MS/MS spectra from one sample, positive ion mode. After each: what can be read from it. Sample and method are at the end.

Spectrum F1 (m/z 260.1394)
strong (>30%): 226.0977 [C13H12N3O+ (loss of CH6O)] 227.1051 [C13H13N3O+•] 242.1289 [C14H16N3O+ (loss of H2O)] 260.1393 [precursor]
medium (5-30%): 120.0803 [C8H10N+] 136.0750 [C8H10NO+] 228.1095 230.1284 [C13H16N3O+ (loss of CH2O)] 243.1313 258.1245
weak (<5%): 107.0493 [C7H7O+]
ID: Ion C14H18N3O2+, likely [M+H]+ of C14H17N3O2; structure open. It comes off at 152 s.

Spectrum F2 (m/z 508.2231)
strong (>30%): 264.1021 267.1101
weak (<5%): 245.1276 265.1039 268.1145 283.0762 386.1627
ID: Not annotated. It comes off at 260 s.

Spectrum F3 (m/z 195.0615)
strong (>30%): 78.9667 [CH3S2+] 106.9979 [C3H7S2+ (loss of C3H8N2O)] 118.0314 [C4H8NOS+ (loss of C2H7NS)] 147.0585 [C5H11N2OS+ (loss of CH4S)] 195.0616 [precursor]
medium (5-30%): 94.0657 [C6H8N+] 100.0750 [C5H10NO+ (loss of CH5NS2)] 106.0643 124.0247 [C3H10NS2+ (loss of C3H5NO)] 130.0652 148.0759 176.0704 178.0342 [C6H12NOS2+ (loss of NH3)]
weak (<5%): 108.9936 131.0676 166.0345 [C5H12NOS2+ (loss of CH3N)]
ID: Ion C6H15N2OS2+, likely [M+H]+ of C6H14N2OS2; structure open. Class: Carboxylic acids and derivatives. It comes off at 289 s.
Structure candidates for C6H14N2OS2 [M+H]+, most likely first: CSSCCNC(=O)CCN (in silico) (22%); something else (78%)

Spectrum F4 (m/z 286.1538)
strong (>30%): 130.0649 [C9H8N+]
medium (5-30%): 131.0686 286.1542 [precursor]
weak (<5%): 159.0926
ID: Ion C16H20N3O2+, likely [M+H]+ of C16H19N3O2; structure open. It comes off at 319 s.

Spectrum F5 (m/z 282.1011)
strong (>30%): 198.0440 [C6H8N5OS+ (loss of C5H8O)] 282.1017 [precursor]
medium (5-30%): 150.0406 [C5H4N5O+] 199.0462 264.0897 [C11H14N5OS+ (loss of H2O)]
weak (<5%): 125.0450 200.0414 210.0453
ID: Ion C11H16N5O2S+, likely [M+H]+ of C11H15N5O2S; structure open. Class: Imidazopyrimidines. It comes off at 334 s.
Structure candidates for C11H15N5O2S [M+H]+, most likely first: CSc1nc(NCC=C(C)CO)c2[nH]c(=O)[nH]c2n1 (in silico) (10%); something else (90%)

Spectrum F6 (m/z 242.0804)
strong (>30%): 242.0805 [precursor]
medium (5-30%): 94.0645 [C6H8N+] 120.0437 [C7H6NO+] 143.0723 [C10H9N+•] 146.0596 [C9H8NO+ (loss of C5H4O2)] 154.0650 [C11H8N+ (loss of C3H4O3)] 168.0801 [C12H10N+ (loss of C2H2O3)] 170.0604 [C11H8NO+ (loss of C3H4O2)] 192.0651 [C10H10NO3+ (loss of C4H2)] 196.0753 [C13H10NO+ (loss of CH2O2)]
weak (<5%): 115.0534 [C9H7+] 117.0564 [C8H7N+•] 132.0436 [C8H6NO+] 142.0648 [C10H8N+] 167.0724 [C12H9N+•] 171.0662 174.0539 [C10H8NO2+ (loss of C4H4O)] 181.0512 [C12H7NO+•]
ID: Ion C14H12NO3+, likely [M+H]+ of C14H11NO3; structure open. It comes off at 410 s.

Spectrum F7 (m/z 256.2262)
strong (>30%): 210.2213 [C14H28N+ (loss of CH2O2)] 256.2268 [precursor]
medium (5-30%): 81.0689 [C6H9+] 95.0859 [C7H11+] 109.1014 [C8H13+] 211.2241
ID: Ion C15H30NO2+, likely [M+H]+ of C15H29NO2; structure open. It comes off at 556 s.

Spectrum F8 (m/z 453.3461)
strong (>30%): 134.0599 [C8H8NO+] 150.0547 [C8H8NO2+] 453.3469 [precursor]
medium (5-30%): 81.0695 [C6H9+] 84.0804 [C5H10N+] 95.0851 [C7H11+] 106.0656 [C7H8N+] 107.0852 [C8H11+] 149.0697 [C8H9N2O+] 188.1062 [C12H14NO+] 256.1690 [C17H22NO+] 268.1707 435.3372 [C29H43N2O+ (loss of H2O)] 436.3372
weak (<5%): 91.0536 [C7H7+] 93.0701 [C7H9+] 112.1120 [C7H14N+] 121.1009 [C9H13+]
ID: Composition C29H45N2O2+; not identified further. It comes off at 654 s.

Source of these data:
Species: Burkholderia
Instrument: impact
Sample metadata: extract: ethyl acetate; time: 48 h; medium: LB; strain: Burkholderia thailandensis E264
Data set: Burkholderia trimethoprim LB
Accession: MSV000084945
